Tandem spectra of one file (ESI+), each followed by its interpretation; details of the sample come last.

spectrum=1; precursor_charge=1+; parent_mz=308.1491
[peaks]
138.0915 | 4 = C8H12NO+ (loss of C8H10O4); 150.0915 | 20 = C9H12NO+ (loss of C7H10O4); 153.0548 | 4 = C8H9O3+ (loss of C8H13NO2); 164.1071 | 3; 202.1224 | 7 = C13H16NO+ (loss of C3H6O4); 220.0963 | 4; 222.1124 | 2; 230.1175 | 12 = C14H16NO2+ (loss of C2H6O3); 234.1115 | 3; 248.0905 | 3;
248.1276 | 6; 258.1126 | 75 = C15H16NO3+ (loss of CH6O2); 262.1437 | 7 = C15H20NO3+ (loss of CH2O2); 276.0868 | 3; 276.1231 | 29 = C15H18NO4+ (loss of CH4O); 290.1383 | 5; 308.1495 | 100 = precursor
$$$$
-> Likely formula C16H21NO5 ([M+H]+, ion C16H22NO5+). Elutes at 7.5 min.

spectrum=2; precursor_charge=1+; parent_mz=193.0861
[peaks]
91.0548 | 2 = C7H7+ (loss of C4H6O3); 95.0497 | 3 = C6H7O+ (loss of C5H6O2); 105.0704 | 5 = C8H9+ (loss of C3H4O3); 109.0653 | 2 = C7H9O+ (loss of C4H4O2); 119.0858 | 5 = C9H11+ (loss of C2H2O3); 123.0807 | 2 = C8H11O+ (loss of C3H2O2); 133.0650 | 8 = C9H9O+ (loss of C2H4O2); 133.1014 | 5; 135.0807 | 1 = C9H11O+ (loss of C2H2O2); 137.0599 | 3 = C8H9O2+ (loss of C3H4O);
137.0962 | 1 = C9H13O+ (loss of C2O2); 147.0806 | 12 = C10H11O+ (loss of CH2O2); 147.1169 | 4; 149.0962 | 2 = C10H13O+ (loss of CO2); 151.0755 | 6 = C9H11O2+ (loss of C2H2O); 161.0598 | 4 = C10H9O2+ (loss of CH4O); 165.0547 | 3 = C9H9O3+ (loss of C2H4); 165.0912 | 27 = C10H13O2+ (loss of CO); 175.0755 | 9 = C11H11O2+ (loss of H2O); 175.1118 | 3;
178.0777 | 3; 193.0863 | 100 = precursor
$$$$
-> Composition C11H13O3+; not identified further. Elutes at 7.1 min.

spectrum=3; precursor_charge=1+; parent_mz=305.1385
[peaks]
182.1177 | 15; 183.1215 | 21; 185.0962 | 12 = C13H13O+ (loss of C4H8O4); 189.0910 | 10 = C12H13O2+ (loss of C5H8O3); 199.0755 | 11 = C13H11O2+ (loss of C4H10O3); 199.1117 | 13 = C14H15O+ (loss of C3H6O4); 213.0913 | 12 = C14H13O2+ (loss of C3H8O3); 217.0864 | 15 = C13H13O3+ (loss of C4H8O2); 217.1227 | 10 = C14H17O2+ (loss of C3H4O3); 227.1068 | 12 = C15H15O2+ (loss of C2H6O3);
231.1015 | 17 = C14H15O3+ (loss of C3H6O2); 241.1223 | 9 = C16H17O2+ (loss of CH2O2 + H2O); 245.0808 | 20 = C14H13O4+ (loss of C3H8O); 245.1171 | 27 = C15H17O3+ (loss of C2H4O2); 245.1296 | 10; 259.0967 | 16 = C15H15O4+ (loss of C2H6O); 259.1328 | 23 = C16H19O3+ (loss of CH2O2); 273.1253 | 15; 277.1216 | 10; 287.0899 | 12;
287.1259 | 16; 305.1382 | 100 = precursor
$$$$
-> Composition C17H21O5+; not identified further. Elutes at 7.1 min.

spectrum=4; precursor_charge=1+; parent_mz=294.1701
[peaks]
80.0501 | 15 = C5H6N+; 95.0861 | 16 = C7H11+ (loss of C9H13NO4); 119.0858 | 4 = C9H11+ (loss of C7H13NO4); 140.0708 | 8 = C7H10NO2+ (loss of C9H14O2); 145.1013 | 5 = C11H13+ (loss of C5H11NO4); 146.0966 | 4 = C10H12N+ (loss of C6H12O4); 166.0864 | 8 = C9H12NO2+ (loss of C7H12O2); 173.0963 | 4 = C12H13O+ (loss of C4H11NO3); 174.1279 | 5 = C12H16N+ (loss of C4H8O4); 177.0911 | 5 = C11H13O2+ (loss of C5H11NO2);
202.1227 | 17 = C13H16NO+ (loss of C3H8O3); 205.1224 | 8 = C13H17O2+ (loss of C3H7NO2); 206.1175 | 6 = C12H16NO2+ (loss of C4H8O2); 230.1174 | 6 = C14H16NO2+ (loss of C2H8O2); 233.1175 | 4 = C14H17O3+ (loss of C2H7NO); 234.1121 | 6; 234.1489 | 16 = C14H20NO2+ (loss of C2H4O2); 248.1277 | 4; 262.1076 | 4; 262.1436 | 15 = C15H20NO3+ (loss of CH4O);
276.1232 | 5; 294.1701 | 100 = precursor
$$$$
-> Composition C16H24NO4+; not identified further. Elutes at 7.0 min.

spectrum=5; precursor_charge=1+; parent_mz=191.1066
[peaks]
91.0548 | 3 = C7H7+ (loss of C5H8O2); 105.0704 | 3 = C8H9+ (loss of C4H6O2); 107.0860 | 4 = C8H11+ (loss of C4H4O2); 117.0702 | 4 = C9H9+ (loss of C3H6O2); 119.0858 | 4 = C9H11+ (loss of C3H4O2); 121.0651 | 4 = C8H9O+ (loss of C4H6O); 131.0493 | 2 = C9H7O+ (loss of C3H8O); 131.0858 | 14 = C10H11+ (loss of C2H4O2); 135.0806 | 6 = C9H11O+ (loss of C3H4O); 145.0649 | 6 = C10H9O+ (loss of C2H6O);
145.1013 | 16 = C11H13+ (loss of CH2O2); 147.0806 | 3 = C10H11O+ (loss of C2H4O); 149.0599 | 5 = C9H9O2+ (loss of C3H6); 149.0963 | 7 = C10H13O+ (loss of C2H2O); 159.0442 | 2; 159.0806 | 4 = C11H11O+ (loss of CH4O); 163.0390 | 2; 163.0754 | 12 = C10H11O2+ (loss of C2H4); 163.1118 | 9 = C11H15O+ (loss of CO); 173.0600 | 4;
173.0963 | 14 = C12H13O+ (loss of H2O); 191.1069 | 100 = precursor
$$$$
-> Composition C12H15O2+; not identified further. Elutes at 7.0 min.

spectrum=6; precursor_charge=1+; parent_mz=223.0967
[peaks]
135.0806 | 4; 149.0600 | 100 = C9H9O2+ (loss of C3H6O2); 163.0754 | 14 = C10H11O2+ (loss of C2H4O2); 163.1117 | 3; 167.0856 | 4; 177.0912 | 3; 181.0862 | 3; 181.1010 | 4; 191.0703 | 6 = C11H11O3+ (loss of CH4O); 195.0806 | 5;
195.1169 | 8; 208.0885 | 4; 208.1247 | 4; 223.0968 | 54 = precursor
$$$$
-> Composition C12H15O4+; not identified further. Elutes at 7.8 min.

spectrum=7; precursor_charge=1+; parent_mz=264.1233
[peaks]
186.0914 | 5 = C12H12NO+ (loss of C2H6O3); 204.1021 | 99 = C12H14NO2+ (loss of C2H4O2); 232.0965 | 5; 264.1232 | 100 = precursor
$$$$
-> Composition C14H18NO4+; not identified further. Elutes at 7.1 min.

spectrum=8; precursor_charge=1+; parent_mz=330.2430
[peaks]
105.0705 | 1 = C8H9+; 119.0859 | 2 = C9H11+; 121.1017 | 1 = C9H13+; 124.1124 | 2 = C8H14N+; 133.1016 | 1 = C10H13+ (loss of C11H19NO2); 136.1123 | 1 = C9H14N+ (loss of C12H18O2); 150.1278 | 3 = C10H16N+ (loss of C11H16O2); 152.1436 | 1 = C10H18N+ (loss of C11H14O2); 159.1169 | 6 = C12H15+ (loss of C9H17NO2); 161.1328 | 1 = C12H17+ (loss of C9H15NO2);
163.1358 | 2 = C11H17N+•; 178.1592 | 1 = C12H20N+ (loss of C9H12O2); 187.1120 | 1 = C13H15O+ (loss of C8H17NO); 190.1588 | 1 = C13H20N+ (loss of C8H12O2); 192.1748 | 2 = C13H22N+ (loss of C8H10O2); 205.1223 | 3 = C13H17O2+ (loss of C8H15N); 218.0923 | 1; 270.1216 | 1; 284.1358 | 1; 286.2529 | 2 = C20H32N+ (loss of CO2);
312.1293 | 1; 330.2429 | 100 = precursor
$$$$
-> Composition C21H32NO2+; not identified further. Elutes at 7.6 min.

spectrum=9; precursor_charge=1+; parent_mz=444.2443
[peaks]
59.0499 | 13 = C3H7O+; 117.0550 | 100 = C5H9O3+; 161.0809 | 16 = C7H13O4+; 219.1042 | 5; 303.3318 | 7; 398.1618 | 3; 412.1432 | 4; 426.1621 | 5; 444.2400 | 38
$$$$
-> Likely formula C18H34O11 ([M+NH4]+, ion C18H38NO11+). Likely class: Carboxylic acids and derivatives. Elutes at 7.0 min.
Candidates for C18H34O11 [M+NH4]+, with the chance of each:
- COC(=O)COCCOCCOCCOCCOCCOCCOCC(=O)OC 46%
- O=C(O)CCOCCOCCOCCOCCOCCOCCOCCC(=O)O 5%
- none of these 49%

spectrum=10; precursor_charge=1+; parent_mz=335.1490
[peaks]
173.0964 | 9 = C12H13O+ (loss of C6H10O5); 189.0913 | 7 = C12H13O2+ (loss of C6H10O4); 201.0915 | 9 = C13H13O2+ (loss of C5H10O4); 215.0706 | 7 = C13H11O3+ (loss of C5H12O3); 215.1072 | 9 = C14H15O2+ (loss of C4H8O4); 229.0863 | 11 = C14H13O3+ (loss of C4H10O3); 229.1223 | 8 = C15H17O2+ (loss of C3H6O4); 243.1024 | 9 = C15H15O3+ (loss of C3H8O3); 247.0973 | 7 = C14H15O4+ (loss of C4H8O2); 257.0808 | 8 = C15H13O4+ (loss of C3H10O2);
257.1165 | 9; 261.1130 | 9 = C15H17O4+ (loss of C3H6O2); 271.1325 | 7; 275.0920 | 15 = C15H15O5+ (loss of C3H8O); 275.1284 | 13 = C16H19O4+ (loss of C2H4O2); 275.1438 | 6; 289.1078 | 8 = C16H17O5+ (loss of C2H6O); 289.1441 | 11 = C17H21O4+ (loss of CH2O2); 307.1346 | 7; 317.1024 | 8;
317.1397 | 12 = C18H21O5+ (loss of H2O); 335.1489 | 100 = precursor
$$$$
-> Composition C18H23O6+; not identified further. Elutes at 7.7 min.

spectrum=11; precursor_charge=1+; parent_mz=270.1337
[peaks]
136.0759 | 7 = C8H10NO+ (loss of C5H10O4); 154.0863 | 5 = C8H12NO2+ (loss of C5H8O3); 196.0970 | 100 = C10H14NO3+ (loss of C3H6O2); 238.1074 | 5 = C12H16NO4+ (loss of CH4O); 270.1339 | 33 = precursor
$$$$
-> Composition C13H20NO5+; not identified further. Elutes at 7.1 min.

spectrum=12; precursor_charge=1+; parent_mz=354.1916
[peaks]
88.0399 | 16 = C3H6NO2+; 94.0657 | 4 = C6H8N+; 95.0861 | 16 = C7H11+; 108.0813 | 3 = C7H10N+; 147.0651 | 3; 154.0864 | 2; 155.1067 | 7 = C9H15O2+ (loss of C9H13NO4); 180.1019 | 4 = C10H14NO2+ (loss of C8H14O4); 205.1228 | 2; 208.1196 | 3 = C8H18NO5+ (loss of C10H10O);
216.1382 | 7 = C14H18NO+ (loss of C4H10O5); 226.1073 | 5 = C11H16NO4+ (loss of C7H12O2); 244.1332 | 3; 248.1647 | 7 = C15H22NO2+ (loss of C3H6O4); 276.1595 | 3; 294.1704 | 7 = C16H24NO4+ (loss of C2H4O2); 303.3409 | 2; 308.1857 | 70 = C17H26NO4+ (loss of CH2O2); 322.1302 | 2; 322.1651 | 6 = C17H24NO5+ (loss of CH4O);
336.1445 | 4; 354.1922 | 100 = precursor
$$$$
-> Likely formula C18H27NO6 ([M+H]+, ion C18H28NO6+). Elutes at 7.0 min.

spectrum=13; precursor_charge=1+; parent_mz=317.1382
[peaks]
190.1227 | 16; 197.0962 | 9 = C14H13O+ (loss of C4H8O4); 201.0912 | 7 = C13H13O2+ (loss of C5H8O3); 211.1119 | 11 = C15H15O+ (loss of C3H6O4); 215.1070 | 10 = C14H15O2+ (loss of C4H6O3); 225.0913 | 7 = C15H13O2+ (loss of C3H8O3); 225.1276 | 7 = C16H17O+ (loss of C2H4O4); 229.0863 | 11 = C14H13O3+ (loss of C4H8O2); 229.1223 | 12 = C15H17O2+ (loss of C3H4O3); 230.1861 | 14;
239.1067 | 10 = C16H15O2+ (loss of C2H6O3); 243.1015 | 13 = C15H15O3+ (loss of C3H6O2); 243.1381 | 9 = C16H19O2+ (loss of C2H2O3); 253.1223 | 7 = C17H17O2+ (loss of CH2O2 + H2O); 257.0804 | 14; 257.1162 | 20; 271.0965 | 10 = C16H15O4+ (loss of C2H6O); 271.1328 | 21 = C17H19O3+ (loss of CH2O2); 299.0901 | 8; 299.1269 | 14;
302.0422 | 10; 317.1386 | 100 = precursor
$$$$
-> Composition C18H21O5+; not identified further. Elutes at 7.5 min.

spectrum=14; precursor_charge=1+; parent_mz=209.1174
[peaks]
83.0498 | 5 = C5H7O+ (loss of C7H10O2); 93.0705 | 3 = C7H9+ (loss of C5H8O3); 107.0860 | 5 = C8H11+ (loss of C4H6O3); 109.0653 | 5 = C7H9O+ (loss of C5H8O2); 121.0652 | 4 = C8H9O+ (loss of C4H8O2); 121.1015 | 6 = C9H13+ (loss of C3H4O3); 131.0858 | 6 = C10H11+ (loss of C2H6O3); 135.0807 | 6 = C9H11O+ (loss of C3H6O2); 135.1171 | 4 = C10H15+ (loss of C2H2O3); 145.1013 | 15 = C11H13+ (loss of CH2O2 + H2O);
149.0601 | 7 = C9H9O2+ (loss of C3H8O); 149.0963 | 45 = C10H13O+ (loss of C2H4O2); 163.0757 | 4 = C10H11O2+ (loss of C2H6O); 163.1118 | 17 = C11H15O+ (loss of CH2O2); 166.0779 | 4; 173.0963 | 6 = C12H13O+ (loss of 2 H2O); 177.0548 | 4; 179.0856 | 4; 181.1013 | 12; 191.1068 | 22 = C12H15O2+ (loss of H2O);
194.1093 | 8; 209.1175 | 100 = precursor
$$$$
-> Composition C12H17O3+; not identified further. Elutes at 7.2 min.

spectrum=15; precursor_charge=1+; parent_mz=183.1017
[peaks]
95.0860 | 4 = C7H11+ (loss of C3H4O3); 105.0704 | 9 = C8H9+ (loss of C2H6O3); 109.0652 | 8 = C7H9O+ (loss of C3H6O2); 123.0808 | 100 = C8H11O+ (loss of C2H4O2); 133.0650 | 9 = C9H9O+ (loss of CH6O2); 151.0755 | 12 = C9H11O2+ (loss of CH4O); 155.0856 | 17; 165.0912 | 11 = C10H13O2+ (loss of H2O); 168.0937 | 10; 183.1020 | 62 = precursor
$$$$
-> Composition C10H15O3+; not identified further. Elutes at 7.4 min.

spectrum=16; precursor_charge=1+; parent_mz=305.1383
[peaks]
157.1014 | 7 = C12H13+ (loss of C5H8O5); 171.0807 | 7 = C12H11O+ (loss of C5H10O4); 171.1170 | 7 = C13H15+ (loss of C4H6O5); 173.0963 | 7 = C12H13O+ (loss of C5H8O4); 185.0961 | 10 = C13H13O+ (loss of C4H8O4); 189.0911 | 8 = C12H13O2+ (loss of C5H8O3); 199.0755 | 9 = C13H11O2+ (loss of C4H10O3); 199.1118 | 10 = C14H15O+ (loss of C3H6O4); 203.1068 | 9 = C13H15O2+ (loss of C4H6O3); 213.0911 | 10 = C14H13O2+ (loss of C3H8O3);
217.0864 | 13 = C13H13O3+ (loss of C4H8O2); 217.1224 | 10 = C14H17O2+ (loss of C3H4O3); 227.1067 | 10 = C15H15O2+ (loss of C2H6O3); 231.1019 | 13 = C14H15O3+ (loss of C3H6O2); 231.1379 | 7 = C15H19O2+ (loss of C2H2O3); 241.1225 | 7 = C16H17O2+ (loss of CH2O2 + H2O); 245.0809 | 16 = C14H13O4+ (loss of C3H8O); 245.1172 | 22 = C15H17O3+ (loss of C2H4O2); 259.0965 | 11 = C15H15O4+ (loss of C2H6O); 259.1330 | 17 = C16H19O3+ (loss of CH2O2);
287.1266 | 14; 305.1381 | 100 = precursor
$$$$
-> Composition C17H21O5+; not identified further. Elutes at 7.5 min.

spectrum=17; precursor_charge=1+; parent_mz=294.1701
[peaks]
80.0501 | 18 = C5H6N+; 88.0399 | 3 = C3H6NO2+; 94.0657 | 4 = C6H8N+; 95.0861 | 19 = C7H11+ (loss of C9H13NO4); 119.0858 | 5 = C9H11+ (loss of C7H13NO4); 140.0707 | 8 = C7H10NO2+ (loss of C9H14O2); 145.1013 | 5 = C11H13+ (loss of C5H11NO4); 146.0966 | 4 = C10H12N+ (loss of C6H12O4); 155.1067 | 4 = C9H15O2+ (loss of C7H9NO2); 166.0864 | 9 = C9H12NO2+ (loss of C7H12O2);
173.0962 | 5 = C12H13O+ (loss of C4H11NO3); 174.1278 | 7 = C12H16N+ (loss of C4H8O4); 177.0911 | 4 = C11H13O2+ (loss of C5H11NO2); 191.1068 | 4 = C12H15O2+ (loss of C4H9NO2); 202.1227 | 18 = C13H16NO+ (loss of C3H8O3); 205.1225 | 10 = C13H17O2+ (loss of C3H7NO2); 206.1175 | 6 = C12H16NO2+ (loss of C4H8O2); 230.1177 | 6 = C14H16NO2+ (loss of C2H8O2); 233.1172 | 4 = C14H17O3+ (loss of C2H7NO); 234.1489 | 17 = C14H20NO2+ (loss of C2H4O2);
262.1438 | 17 = C15H20NO3+ (loss of CH4O); 294.1703 | 100 = precursor
$$$$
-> Composition C16H24NO4+; not identified further. Elutes at 7.5 min.

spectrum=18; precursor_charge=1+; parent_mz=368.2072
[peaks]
94.0658 | 4 = C6H8N+; 95.0861 | 14 = C7H11+; 102.0555 | 16 = C4H8NO2+; 154.0864 | 3; 155.1068 | 6 = C9H15O2+; 180.1020 | 5 = C10H14NO2+ (loss of C9H16O4); 205.1223 | 3; 216.1384 | 5 = C14H18NO+ (loss of C5H12O5); 248.1648 | 6 = C15H22NO2+ (loss of C4H8O4); 276.1596 | 3;
308.1858 | 84 = C17H26NO4+ (loss of C2H4O2); 336.1802 | 3; 368.2067 | 100 = precursor
$$$$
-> Likely formula C19H29NO6 ([M+H]+, ion C19H30NO6+). Elutes at 7.6 min.

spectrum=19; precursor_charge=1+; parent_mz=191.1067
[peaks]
91.0548 | 3 = C7H7+ (loss of C5H8O2); 105.0704 | 3 = C8H9+ (loss of C4H6O2); 107.0860 | 4 = C8H11+ (loss of C4H4O2); 117.0703 | 4 = C9H9+ (loss of C3H6O2); 119.0859 | 4 = C9H11+ (loss of C3H4O2); 121.0651 | 4 = C8H9O+ (loss of C4H6O); 131.0494 | 3 = C9H7O+ (loss of C3H8O); 131.0858 | 15 = C10H11+ (loss of C2H4O2); 135.0807 | 7 = C9H11O+ (loss of C3H4O); 145.0649 | 6 = C10H9O+ (loss of C2H6O);
145.1013 | 16 = C11H13+ (loss of CH2O2); 147.0806 | 4 = C10H11O+ (loss of C2H4O); 149.0599 | 5 = C9H9O2+ (loss of C3H6); 149.0963 | 6 = C10H13O+ (loss of C2H2O); 154.0500 | 15; 155.0857 | 3 = C12H11+ (loss of 2 H2O); 159.0806 | 5 = C11H11O+ (loss of CH4O); 163.0755 | 12 = C10H11O2+ (loss of C2H4); 163.1119 | 9 = C11H15O+ (loss of CO); 173.0599 | 6;
173.0963 | 13 = C12H13O+ (loss of H2O); 191.1069 | 100 = precursor
$$$$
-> Composition C12H15O2+; not identified further. Elutes at 7.6 min.

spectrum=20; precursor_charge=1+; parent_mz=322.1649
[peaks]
102.0554 | 13 = C4H8NO2+; 133.0650 | 7 = C9H9O+ (loss of C8H15NO4); 157.1013 | 8 = C12H13+ (loss of C5H11NO5); 161.0962 | 18 = C11H13O+ (loss of C6H11NO4); 189.0910 | 7 = C12H13O2+ (loss of C5H11NO3); 202.1225 | 8 = C13H16NO+ (loss of C4H8O4); 221.1174 | 7 = C13H17O3+ (loss of C4H7NO2); 230.0807 | 5; 230.1176 | 13 = C14H16NO2+ (loss of C3H8O3); 234.1119 | 5;
248.0909 | 4; 248.1283 | 4 = C14H18NO3+ (loss of C3H6O2); 262.1071 | 12; 262.1436 | 22 = C15H20NO3+ (loss of C2H4O2); 290.1022 | 7; 290.1385 | 12 = C16H20NO4+ (loss of CH4O); 294.1355 | 3 = C15H20NO5+ (loss of C2H4); 299.0619 | 5; 304.1189 | 4; 304.1536 | 5;
304.2270 | 7; 322.1649 | 100 = precursor
$$$$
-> Composition C17H24NO5+; not identified further. Elutes at 7.5 min.

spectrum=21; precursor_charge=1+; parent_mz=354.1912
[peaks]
80.0502 | 7 = C5H6N+; 88.0399 | 23 = C3H6NO2+; 95.0861 | 13 = C7H11+; 102.0555 | 3 = C4H8NO2+; 119.0858 | 3 = C9H11+; 140.0707 | 7 = C7H10NO2+; 155.1068 | 5 = C9H15O2+ (loss of C9H13NO4); 161.0962 | 4 = C11H13O+ (loss of C7H15NO5); 166.0864 | 7 = C9H12NO2+ (loss of C9H16O4); 175.1120 | 9 = C12H15O+ (loss of C6H13NO5);
202.1227 | 13 = C13H16NO+ (loss of C5H12O5); 203.1067 | 11 = C13H15O2+ (loss of C5H13NO4); 205.1224 | 5 = C13H17O2+ (loss of C5H11NO4); 206.1177 | 4 = C12H16NO2+ (loss of C6H12O4); 207.1381 | 5 = C13H19O2+ (loss of C5H9NO4); 230.1178 | 7; 234.1489 | 13 = C14H20NO2+ (loss of C4H8O4); 235.1331 | 4 = C14H19O3+ (loss of C4H9NO3); 262.1439 | 17 = C15H20NO3+ (loss of C3H8O3); 294.1702 | 55 = C16H24NO4+ (loss of C2H4O2);
322.1651 | 6 = C17H24NO5+ (loss of CH4O); 354.1913 | 100 = precursor
$$$$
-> Likely formula C18H27NO6 ([M+H]+, ion C18H28NO6+). Elutes at 7.4 min.
Candidates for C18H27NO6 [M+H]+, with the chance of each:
- COC(=O)CC1C(C(C)=CC=CC(C)C(=O)OC)CNC1C(=O)OC (in silico) 14%
- none of these 86%

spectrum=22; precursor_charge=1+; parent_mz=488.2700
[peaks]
59.0499 | 14 = C3H7O+; 117.0550 | 100 = C5H9O3+; 161.0810 | 14 = C7H13O4+; 249.1335 | 5 = C11H21O6+; 303.3313 | 9; 456.1755 | 4; 470.1842 | 4; 488.2682 | 15 = precursor
$$$$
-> Likely formula C20H38O12 ([M+NH4]+, ion C20H42NO12+). Likely class: Carboxylic acids and derivatives. Elutes at 7.2 min.
Candidates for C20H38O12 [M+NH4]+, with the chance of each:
- COC(=O)COCCOCCOCCOCCOCCOCCOCCOCC(=O)OC 46%
- O=C(O)CCOCCOCCOCCOCCOCCOCCOCCOCCC(=O)O 8%
- none of these 46%

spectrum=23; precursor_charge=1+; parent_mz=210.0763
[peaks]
136.0758 | 4; 150.0553 | 4; 150.0916 | 15; 154.0500 | 100 = C7H8NO3+ (loss of C3H4O); 164.1072 | 5; 178.0864 | 8; 182.0813 | 3; 182.1049 | 6; 192.1017 | 5; 195.0808 | 10;
195.1158 | 4; 196.0606 | 64 = C9H10NO4+ (loss of CH2); 210.0763 | 95 = precursor
$$$$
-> Likely formula C10H11NO4 ([M+H]+, ion C10H12NO4+). Elutes at 7.6 min.

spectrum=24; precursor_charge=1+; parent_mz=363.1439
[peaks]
185.0964 | 7 = C13H13O+ (loss of C6H10O6); 187.1121 | 7 = C13H15O+ (loss of C6H8O6); 199.1121 | 8 = C14H15O+ (loss of C5H8O6); 201.0908 | 8 = C13H13O2+ (loss of C6H10O5); 211.1116 | 7 = C15H15O+ (loss of C4H8O6); 213.0910 | 9 = C14H13O2+ (loss of C5H10O5); 215.1069 | 11 = C14H15O2+ (loss of C5H8O5); 225.0909 | 7 = C15H13O2+ (loss of C4H10O5); 229.0864 | 11 = C14H13O3+ (loss of C5H10O4); 229.1225 | 8 = C15H17O2+ (loss of C4H6O5);
239.1066 | 9 = C16H15O2+ (loss of C3H8O5); 243.1017 | 9 = C15H15O3+ (loss of C4H8O4); 257.0803 | 8; 257.1170 | 16; 285.1111 | 14; 299.1264 | 12; 303.1228 | 17 = C17H19O5+ (loss of C2H4O2); 317.0993 | 9; 317.1354 | 15; 331.1298 | 10;
345.1304 | 17; 363.1441 | 100 = precursor
$$$$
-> Likely formula C19H22O7 ([M+H]+, ion C19H23O7+). Elutes at 7.2 min.
Candidates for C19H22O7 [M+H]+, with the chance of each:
- Nagilactone C, CC(C)c1oc(=O)cc2c1C(O)C1OC(=O)C3(C)C(O)C4OC4C2(C)C13 14%
- none of these 86%

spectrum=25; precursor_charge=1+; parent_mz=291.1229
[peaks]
157.1012 | 8 = C12H13+ (loss of C4H6O5); 171.1169 | 8 = C13H15+ (loss of C3H4O5); 173.0962 | 7 = C12H13O+ (loss of C4H6O4); 175.0756 | 7 = C11H11O2+ (loss of C5H8O3); 185.0962 | 11 = C13H13O+ (loss of C3H6O4); 189.0911 | 10 = C12H13O2+ (loss of C4H6O3); 203.0704 | 10 = C12H11O3+ (loss of C4H8O2); 203.1069 | 14 = C13H15O2+ (loss of C3H4O3); 213.0912 | 10 = C14H13O2+ (loss of C2H6O3); 217.0863 | 14 = C13H13O3+ (loss of C3H6O2);
217.1225 | 11 = C14H17O2+ (loss of C2H2O3); 231.0655 | 11 = C13H11O4+ (loss of C3H8O); 231.1018 | 28 = C14H15O3+ (loss of C2H4O2); 231.1139 | 9; 231.1380 | 10; 245.0813 | 9 = C14H13O4+ (loss of C2H6O); 245.1175 | 21 = C15H17O3+ (loss of CH2O2); 259.0965 | 8 = C15H15O4+ (loss of CH4O); 263.1070 | 8; 273.1122 | 12 = C16H17O4+ (loss of H2O);
273.1487 | 9; 291.1224 | 100 = precursor
$$$$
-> Composition C16H19O5+; not identified further. Elutes at 7.3 min.

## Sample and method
Listed for the study as a whole: Synechococcus, environmental samples
MS platform: Orbitrap QExactive HF
Study design: Interlaboratory comparison of LC-MS/MS analysis of marine dissolved organic matter and algal extracts. Samples include algal extract, a marine DOM mixture, and their mixtures at different ratios, with blanks and QC.
Preparation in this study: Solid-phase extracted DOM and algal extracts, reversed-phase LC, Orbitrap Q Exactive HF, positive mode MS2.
Material: marine DOM
Project: DOM Interlab-LCMS 2021 - lab15
